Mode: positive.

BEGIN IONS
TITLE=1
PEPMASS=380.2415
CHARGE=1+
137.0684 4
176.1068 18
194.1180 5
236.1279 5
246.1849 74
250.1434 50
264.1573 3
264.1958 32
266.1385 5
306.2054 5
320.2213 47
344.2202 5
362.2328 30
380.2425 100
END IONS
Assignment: Ion formula C21H34NO5+; adduct and structure open. Elutes at 5.7 min.
Peaks:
- 176.1068 C11H14NO+
- 194.1180 C11H16NO2+
- 236.1279 C13H18NO3+
- 246.1849 C16H24NO+
- 250.1434 C14H20NO3+
- 264.1958 C16H26NO2+
- 266.1385 C14H20NO4+
- 306.2054 C18H28NO3+ loss of C3H6O2
- 320.2213 C19H30NO3+ loss of C2H4O2
- 362.2328 C21H32NO4+ loss of H2O
- 380.2425 C21H34NO5+ (precursor)

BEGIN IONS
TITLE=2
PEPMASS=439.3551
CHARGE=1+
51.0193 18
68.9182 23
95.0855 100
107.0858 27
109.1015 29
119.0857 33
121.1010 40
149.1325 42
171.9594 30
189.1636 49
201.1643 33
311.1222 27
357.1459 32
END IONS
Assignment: Ion formula C30H47O2+; adduct and structure open. Class: Prenol lipids. Elutes at 5.9 min.
Peaks:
- 95.0855 C7H11+
- 107.0858 C8H11+
- 109.1015 C8H13+
- 119.0857 C9H11+
- 121.1010 C9H13+
- 149.1325 C11H17+
- 189.1636 C14H21+
- 201.1643 C15H21+

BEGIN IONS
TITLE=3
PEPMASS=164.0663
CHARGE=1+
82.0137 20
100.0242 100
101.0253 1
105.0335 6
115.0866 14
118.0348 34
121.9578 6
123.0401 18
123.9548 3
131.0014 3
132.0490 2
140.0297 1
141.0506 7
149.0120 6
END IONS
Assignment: Not annotated. Elutes at 5.9 min.

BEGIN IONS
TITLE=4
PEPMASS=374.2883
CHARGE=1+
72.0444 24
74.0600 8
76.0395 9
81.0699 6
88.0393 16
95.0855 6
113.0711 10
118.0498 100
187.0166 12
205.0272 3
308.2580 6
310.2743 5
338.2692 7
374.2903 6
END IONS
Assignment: Ion C20H40NO5+, likely [M+H]+ of C20H39NO5; structure open. Elutes at 6.0 min.
Peaks:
- 72.0444 C3H6NO+
- 74.0600 C3H8NO+
- 76.0395 C2H6NO2+
- 81.0699 C6H9+
- 88.0393 C3H6NO2+
- 95.0855 C7H11+
- 118.0498 C4H8NO3+
- 308.2580 C19H34NO2+ loss of CH6O3
- 310.2743 C19H36NO2+ loss of CH2O2 + H2O
- 338.2692 C20H36NO3+ loss of 2 H2O
- 374.2903 C20H40NO5+ (precursor)

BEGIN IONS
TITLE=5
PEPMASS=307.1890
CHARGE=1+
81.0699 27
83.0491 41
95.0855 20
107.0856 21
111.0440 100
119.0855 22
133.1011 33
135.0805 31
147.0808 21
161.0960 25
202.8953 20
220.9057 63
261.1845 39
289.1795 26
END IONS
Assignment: Ion formula C18H27O4+; adduct and structure open. Elutes at 6.0 min.
Peaks:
- 81.0699 C6H9+
- 83.0491 C5H7O+
- 95.0855 C7H11+
- 107.0856 C8H11+
- 111.0440 C6H7O2+
- 119.0855 C9H11+
- 133.1011 C10H13+
- 135.0805 C9H11O+
- 147.0808 C10H11O+
- 161.0960 C11H13O+
- 261.1845 C17H25O2+ loss of CH2O2
- 289.1795 C18H25O3+ loss of H2O

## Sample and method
Sample origin: Loxodonta africana
MS platform: Q Exactive
Preparation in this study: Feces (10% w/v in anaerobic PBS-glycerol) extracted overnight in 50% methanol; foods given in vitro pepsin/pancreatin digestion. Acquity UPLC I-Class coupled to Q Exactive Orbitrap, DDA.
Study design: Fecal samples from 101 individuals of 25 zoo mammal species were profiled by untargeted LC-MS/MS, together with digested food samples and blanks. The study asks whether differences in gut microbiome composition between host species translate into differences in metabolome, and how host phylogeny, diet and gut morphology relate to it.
Sample: method: LC-MS/MS, Q Exactive, DDA; extract: 50% methanol; material: feces
Dataset: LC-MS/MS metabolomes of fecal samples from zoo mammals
